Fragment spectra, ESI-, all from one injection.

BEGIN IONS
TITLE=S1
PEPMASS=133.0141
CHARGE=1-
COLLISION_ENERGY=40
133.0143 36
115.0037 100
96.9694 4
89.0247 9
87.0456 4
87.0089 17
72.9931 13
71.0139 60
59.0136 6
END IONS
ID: Composition C4H5O5-; not identified further. (p = 1.00). RT = 14.7 min.
Peak assignments: 59.0136 C2H3O2- (loss of C2H2O3) | 71.0139 C3H3O2- (loss of CH2O3) | 72.9931 C2HO3- (loss of C2H4O2) | 87.0089 C3H3O3- (loss of CH2O2) | 89.0247 C3H5O3- (loss of CO2) | 115.0037 C4H3O4- (loss of H2O) | 133.0143 C4H5O5- precursor

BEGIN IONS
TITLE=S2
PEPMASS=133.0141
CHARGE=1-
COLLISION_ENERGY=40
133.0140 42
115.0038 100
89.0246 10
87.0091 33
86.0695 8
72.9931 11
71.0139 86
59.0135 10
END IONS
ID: C4H6O5, seen as [M-H]-. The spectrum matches Malic acid, O=C(O)CC(O)C(=O)O (MSI level 2). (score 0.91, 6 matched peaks). RT = 15.5 min.
Peak assignments: 59.0135 C2H3O2- acetate or sugar cross-ring ion | 71.0139 C3H3O2- (loss of CH2O3) | 72.9931 C2HO3- (loss of C2H4O2) | 87.0091 C3H3O3- (loss of CH2O2) | 89.0246 C3H5O3- (loss of CO2) | 115.0038 C4H3O4- (loss of H2O) | 133.0140 C4H5O5- precursor

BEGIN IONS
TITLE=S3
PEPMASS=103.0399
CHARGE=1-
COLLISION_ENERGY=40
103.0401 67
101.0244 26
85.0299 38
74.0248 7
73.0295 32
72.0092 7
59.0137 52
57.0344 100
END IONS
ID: Composition C4H7O3-; not identified further. (p = 1.00). RT = 15.4 min.
Peak assignments: 57.0344 C3H5O- (loss of CH2O2) | 59.0137 C2H3O2- (loss of C2H4O) | 73.0295 C3H5O2- (loss of CH2O) | 85.0299 C4H5O2- (loss of H2O) | 103.0401 C4H7O3- precursor

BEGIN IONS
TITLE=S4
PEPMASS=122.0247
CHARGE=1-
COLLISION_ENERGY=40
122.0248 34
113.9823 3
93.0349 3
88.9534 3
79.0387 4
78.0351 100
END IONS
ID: Ion C6H4NO2-, likely [M-H]- of C6H5NO2; structure open. (p = 0.97). RT = 15.7 min.
Chance of each structure for C6H5NO2 [M-H]-: nicotinic acid, O=C(O)c1cccnc1, p=0.08 | Isonicotinic acid, O=C(O)c1ccncc1, p=0.03 | other, p=0.89
Peak assignments: 78.0351 C5H4N- (loss of CO2) | 122.0248 C6H4NO2- precursor

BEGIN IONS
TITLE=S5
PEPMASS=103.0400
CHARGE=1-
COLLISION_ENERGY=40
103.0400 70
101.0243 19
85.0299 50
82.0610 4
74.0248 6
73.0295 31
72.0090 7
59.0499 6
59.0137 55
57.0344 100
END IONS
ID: Composition C4H7O3-; not identified further. (p = 1.00). RT = 15.6 min.
Peak assignments: 57.0344 C3H5O- (loss of CH2O2) | 59.0137 C2H3O2- (loss of C2H4O) | 59.0499 C3H7O- (loss of CO2) | 73.0295 C3H5O2- (loss of CH2O) | 85.0299 C4H5O2- (loss of H2O) | 103.0400 C4H7O3- precursor

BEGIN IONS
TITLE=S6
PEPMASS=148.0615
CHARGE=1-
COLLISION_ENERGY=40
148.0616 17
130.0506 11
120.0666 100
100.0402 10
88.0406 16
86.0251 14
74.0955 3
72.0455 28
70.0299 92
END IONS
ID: Composition C5H10NO4-; not identified further. (p = 1.00). RT = 15.8 min.
Peak assignments: 70.0299 C3H4NO- (loss of C2H6O3) | 72.0455 C3H6NO- (loss of C2H4O3) | 86.0251 C3H4NO2- (loss of C2H6O2) | 88.0406 C3H6NO2- (loss of C2H4O2) | 100.0402 C4H6NO2- (loss of CH4O2) | 120.0666 C4H10NO3- (loss of CO) | 130.0506 C5H8NO3- (loss of H2O) | 148.0616 C5H10NO4- precursor

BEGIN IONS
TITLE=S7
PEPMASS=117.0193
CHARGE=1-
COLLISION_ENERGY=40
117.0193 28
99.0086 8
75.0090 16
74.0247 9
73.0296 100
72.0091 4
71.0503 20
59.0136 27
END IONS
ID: Composition C4H5O4-; not identified further. (p = 1.00). RT = 15.3 min.
Peak assignments: 59.0136 C2H3O2- (loss of C2H2O2) | 73.0296 C3H5O2- (loss of CO2) | 75.0090 C2H3O3- (loss of C2H2O) | 99.0086 C4H3O3- (loss of H2O) | 117.0193 C4H5O4- precursor

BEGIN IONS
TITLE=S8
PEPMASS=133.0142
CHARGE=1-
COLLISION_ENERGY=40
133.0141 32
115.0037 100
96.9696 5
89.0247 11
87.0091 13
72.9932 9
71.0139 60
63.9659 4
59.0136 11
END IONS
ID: Level 2: Malic acid | C4H6O5 | [M-H]- | O=C(O)CC(O)C(=O)O. Belongs to Organic acids and derivatives > Hydroxy acids and derivatives. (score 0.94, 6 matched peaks). RT = 14.9 min.
Peak assignments: 59.0136 C2H3O2- acetate or sugar cross-ring ion | 71.0139 C3H3O2- (loss of CH2O3) | 72.9932 C2HO3- (loss of C2H4O2) | 87.0091 C3H3O3- (loss of CH2O2) | 89.0247 C3H5O3- (loss of CO2) | 115.0037 C4H3O4- (loss of H2O) | 133.0141 C4H5O5- precursor

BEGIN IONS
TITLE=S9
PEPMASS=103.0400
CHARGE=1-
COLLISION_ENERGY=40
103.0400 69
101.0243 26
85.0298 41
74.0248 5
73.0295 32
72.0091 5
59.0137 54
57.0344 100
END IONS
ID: Composition C4H7O3-; not identified further. (p = 1.00). RT = 14.8 min.
Peak assignments: 57.0344 C3H5O- (loss of CH2O2) | 59.0137 C2H3O2- (loss of C2H4O) | 73.0295 C3H5O2- (loss of CH2O) | 85.0298 C4H5O2- (loss of H2O) | 103.0400 C4H7O3- precursor

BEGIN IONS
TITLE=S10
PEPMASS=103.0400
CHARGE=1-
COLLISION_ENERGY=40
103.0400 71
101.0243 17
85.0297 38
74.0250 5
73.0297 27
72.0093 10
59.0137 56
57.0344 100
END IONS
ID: Composition C4H7O3-; not identified further. (p = 1.00). RT = 15.0 min.
Peak assignments: 57.0344 C3H5O- (loss of CH2O2) | 59.0137 C2H3O2- (loss of C2H4O) | 73.0297 C3H5O2- (loss of CH2O) | 85.0297 C4H5O2- (loss of H2O) | 103.0400 C4H7O3- precursor

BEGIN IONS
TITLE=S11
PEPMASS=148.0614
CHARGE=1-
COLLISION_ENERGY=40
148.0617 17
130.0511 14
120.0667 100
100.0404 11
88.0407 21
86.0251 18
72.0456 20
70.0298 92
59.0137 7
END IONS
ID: Composition C5H10NO4-; not identified further. (p = 1.00). RT = 15.6 min.
Peak assignments: 59.0137 C2H3O2- (loss of C3H7NO2) | 70.0298 C3H4NO- (loss of C2H6O3) | 72.0456 C3H6NO- (loss of C2H4O3) | 86.0251 C3H4NO2- (loss of C2H6O2) | 88.0407 C3H6NO2- (loss of C2H4O2) | 100.0404 C4H6NO2- (loss of CH4O2) | 120.0667 C4H10NO3- (loss of CO) | 130.0511 C5H8NO3- (loss of H2O) | 148.0617 C5H10NO4- precursor

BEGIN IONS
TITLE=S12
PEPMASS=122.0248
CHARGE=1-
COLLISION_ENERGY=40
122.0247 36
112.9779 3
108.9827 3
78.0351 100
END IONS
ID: Ion C6H4NO2-, likely [M-H]- of C6H5NO2; structure open. (p = 0.98). RT = 15.5 min.
Chance of each structure for C6H5NO2 [M-H]-: nicotinic acid, O=C(O)c1cccnc1, p=0.41 | Isonicotinic acid, O=C(O)c1ccncc1, p=0.10 | other, p=0.49
Peak assignments: 78.0351 C5H4N- (loss of CO2) | 122.0247 C6H4NO2- precursor

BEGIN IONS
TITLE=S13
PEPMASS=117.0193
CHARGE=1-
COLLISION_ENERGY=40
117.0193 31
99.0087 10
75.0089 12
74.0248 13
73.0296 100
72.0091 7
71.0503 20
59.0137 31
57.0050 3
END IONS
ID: Composition C4H5O4-; not identified further. (p = 1.00). RT = 15.5 min.
Peak assignments: 59.0137 C2H3O2- (loss of C2H2O2) | 73.0296 C3H5O2- (loss of CO2) | 75.0089 C2H3O3- (loss of C2H2O) | 99.0087 C4H3O3- (loss of H2O) | 117.0193 C4H5O4- precursor

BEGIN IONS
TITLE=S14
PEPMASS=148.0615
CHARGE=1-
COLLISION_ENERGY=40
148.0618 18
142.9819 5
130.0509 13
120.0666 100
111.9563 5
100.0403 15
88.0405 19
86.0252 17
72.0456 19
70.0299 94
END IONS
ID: Composition C5H10NO4-; not identified further. (p = 1.00). RT = 15.4 min.
Peak assignments: 70.0299 C3H4NO- (loss of C2H6O3) | 72.0456 C3H6NO- (loss of C2H4O3) | 86.0252 C3H4NO2- (loss of C2H6O2) | 88.0405 C3H6NO2- (loss of C2H4O2) | 100.0403 C4H6NO2- (loss of CH4O2) | 120.0666 C4H10NO3- (loss of CO) | 130.0509 C5H8NO3- (loss of H2O) | 148.0618 C5H10NO4- precursor

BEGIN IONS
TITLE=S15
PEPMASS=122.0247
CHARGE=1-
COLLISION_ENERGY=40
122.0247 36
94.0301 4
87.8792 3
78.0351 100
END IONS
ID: Ion C6H4NO2-, likely [M-H]- of C6H5NO2; structure open. (p = 0.98). RT = 14.9 min.
Chance of each structure for C6H5NO2 [M-H]-: nicotinic acid, O=C(O)c1cccnc1, p=0.36 | Isonicotinic acid, O=C(O)c1ccncc1, p=0.06 | other, p=0.58
Peak assignments: 78.0351 C5H4N- (loss of CO2) | 122.0247 C6H4NO2- precursor

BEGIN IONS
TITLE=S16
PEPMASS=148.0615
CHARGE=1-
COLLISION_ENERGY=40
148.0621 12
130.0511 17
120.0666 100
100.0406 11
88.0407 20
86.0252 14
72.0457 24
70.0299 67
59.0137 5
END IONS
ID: Composition C5H10NO4-; not identified further. (p = 1.00). RT = 15.0 min.
Peak assignments: 59.0137 C2H3O2- (loss of C3H7NO2) | 70.0299 C3H4NO- (loss of C2H6O3) | 72.0457 C3H6NO- (loss of C2H4O3) | 86.0252 C3H4NO2- (loss of C2H6O2) | 88.0407 C3H6NO2- (loss of C2H4O2) | 100.0406 C4H6NO2- (loss of CH4O2) | 120.0666 C4H10NO3- (loss of CO) | 130.0511 C5H8NO3- (loss of H2O) | 148.0621 C5H10NO4- precursor

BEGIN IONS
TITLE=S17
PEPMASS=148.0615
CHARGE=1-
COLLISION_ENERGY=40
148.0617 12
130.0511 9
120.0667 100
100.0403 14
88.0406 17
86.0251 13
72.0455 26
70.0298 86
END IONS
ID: Composition C5H10NO4-; not identified further. (p = 1.00). RT = 14.8 min.
Peak assignments: 70.0298 C3H4NO- (loss of C2H6O3) | 72.0455 C3H6NO- (loss of C2H4O3) | 86.0251 C3H4NO2- (loss of C2H6O2) | 88.0406 C3H6NO2- (loss of C2H4O2) | 100.0403 C4H6NO2- (loss of CH4O2) | 120.0667 C4H10NO3- (loss of CO) | 130.0511 C5H8NO3- (loss of H2O) | 148.0617 C5H10NO4- precursor

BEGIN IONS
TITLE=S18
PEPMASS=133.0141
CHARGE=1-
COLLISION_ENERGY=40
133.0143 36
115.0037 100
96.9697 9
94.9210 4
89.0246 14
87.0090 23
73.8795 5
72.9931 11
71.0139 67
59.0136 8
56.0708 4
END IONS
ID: Neutral formula C4H6O5 ([M-H]-); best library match Malic acid, SMILES O=C(O)CC(O)C(=O)O. Class: Hydroxy acids and derivatives. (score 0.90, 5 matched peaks). RT = 15.1 min.
Peak assignments: 71.0139 C3H3O2- (loss of CH2O3) | 72.9931 C2HO3- (loss of C2H4O2) | 87.0090 C3H3O3- (loss of CH2O2) | 89.0246 C3H5O3- (loss of CO2) | 115.0037 C4H3O4- (loss of H2O) | 133.0143 C4H5O5- precursor

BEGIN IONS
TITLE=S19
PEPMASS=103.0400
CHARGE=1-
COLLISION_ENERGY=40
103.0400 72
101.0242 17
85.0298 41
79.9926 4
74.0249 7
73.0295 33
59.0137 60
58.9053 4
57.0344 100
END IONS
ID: Composition C4H7O3-; not identified further. (p = 1.00). RT = 15.2 min.
Peak assignments: 57.0344 C3H5O- (loss of CH2O2) | 59.0137 C2H3O2- (loss of C2H4O) | 73.0295 C3H5O2- (loss of CH2O) | 85.0298 C4H5O2- (loss of H2O) | 103.0400 C4H7O3- precursor

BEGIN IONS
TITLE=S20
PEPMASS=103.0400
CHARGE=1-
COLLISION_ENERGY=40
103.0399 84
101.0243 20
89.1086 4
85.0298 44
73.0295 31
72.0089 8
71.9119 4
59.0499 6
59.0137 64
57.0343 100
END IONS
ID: Composition C4H7O3-; not identified further. (p = 1.00). RT = 15.8 min.
Peak assignments: 57.0343 C3H5O- (loss of CH2O2) | 59.0137 C2H3O2- (loss of C2H4O) | 59.0499 C3H7O- (loss of CO2) | 73.0295 C3H5O2- (loss of CH2O) | 85.0298 C4H5O2- (loss of H2O) | 103.0399 C4H7O3- precursor

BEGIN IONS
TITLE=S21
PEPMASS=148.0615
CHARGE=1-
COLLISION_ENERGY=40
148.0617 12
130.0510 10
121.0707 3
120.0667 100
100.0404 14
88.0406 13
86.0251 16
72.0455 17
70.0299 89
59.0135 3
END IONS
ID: Composition C5H10NO4-; not identified further. (p = 1.00). RT = 15.2 min.
Peak assignments: 70.0299 C3H4NO- (loss of C2H6O3) | 72.0455 C3H6NO- (loss of C2H4O3) | 86.0251 C3H4NO2- (loss of C2H6O2) | 88.0406 C3H6NO2- (loss of C2H4O2) | 100.0404 C4H6NO2- (loss of CH4O2) | 120.0667 C4H10NO3- (loss of CO) | 130.0510 C5H8NO3- (loss of H2O) | 148.0617 C5H10NO4- precursor

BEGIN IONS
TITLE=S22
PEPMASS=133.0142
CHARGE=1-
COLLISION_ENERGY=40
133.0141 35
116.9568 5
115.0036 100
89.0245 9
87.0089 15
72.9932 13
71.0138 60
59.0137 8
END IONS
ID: Composition C4H5O5-; not identified further. (p = 1.00). RT = 15.3 min.
Peak assignments: 59.0137 C2H3O2- (loss of C2H2O3) | 71.0138 C3H3O2- (loss of CH2O3) | 72.9932 C2HO3- (loss of C2H4O2) | 87.0089 C3H3O3- (loss of CH2O2) | 89.0245 C3H5O3- (loss of CO2) | 115.0036 C4H3O4- (loss of H2O) | 133.0141 C4H5O5- precursor

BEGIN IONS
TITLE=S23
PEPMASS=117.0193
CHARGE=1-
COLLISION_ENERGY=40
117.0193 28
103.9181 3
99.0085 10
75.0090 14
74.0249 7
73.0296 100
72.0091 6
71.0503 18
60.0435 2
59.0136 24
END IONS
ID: Composition C4H5O4-; not identified further. (p = 1.00). RT = 14.7 min.
Peak assignments: 59.0136 C2H3O2- (loss of C2H2O2) | 73.0296 C3H5O2- (loss of CO2) | 75.0090 C2H3O3- (loss of C2H2O) | 99.0085 C4H3O3- (loss of H2O) | 117.0193 C4H5O4- precursor

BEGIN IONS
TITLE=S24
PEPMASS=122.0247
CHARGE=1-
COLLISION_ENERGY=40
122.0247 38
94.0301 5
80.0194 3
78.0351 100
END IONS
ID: Ion C6H4NO2-, likely [M-H]- of C6H5NO2; structure open. (p = 0.98). RT = 15.3 min.
Chance of each structure for C6H5NO2 [M-H]-: nicotinic acid, O=C(O)c1cccnc1, p=0.36 | Isonicotinic acid, O=C(O)c1ccncc1, p=0.04 | other, p=0.60
Peak assignments: 78.0351 C5H4N- (loss of CO2) | 94.0301 C5H4NO- (loss of CO) | 122.0247 C6H4NO2- precursor

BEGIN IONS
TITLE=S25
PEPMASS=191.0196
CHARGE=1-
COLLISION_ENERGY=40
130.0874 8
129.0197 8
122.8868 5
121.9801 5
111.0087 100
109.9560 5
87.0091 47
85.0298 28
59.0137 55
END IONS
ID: Tentative: Citric acid (C6H8O7, [M-H]-), O=C(O)CC(O)(CC(=O)O)C(=O)O, or a close isomer. (Organic acids and derivatives / Carboxylic acids and derivatives). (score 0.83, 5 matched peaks). RT = 15.2 min.
Peak assignments: 59.0137 C2H3O2- | 85.0298 C4H5O2- | 87.0091 C3H3O3- | 111.0087 C5H3O3- (loss of CH4O4) | 129.0197 C5H5O4- (loss of CH2O3)

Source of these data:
Species: Mus musculus
Instrument: Thermo Q Exactive Orbitrap
Material: T cells
Extract: 80% methanol
This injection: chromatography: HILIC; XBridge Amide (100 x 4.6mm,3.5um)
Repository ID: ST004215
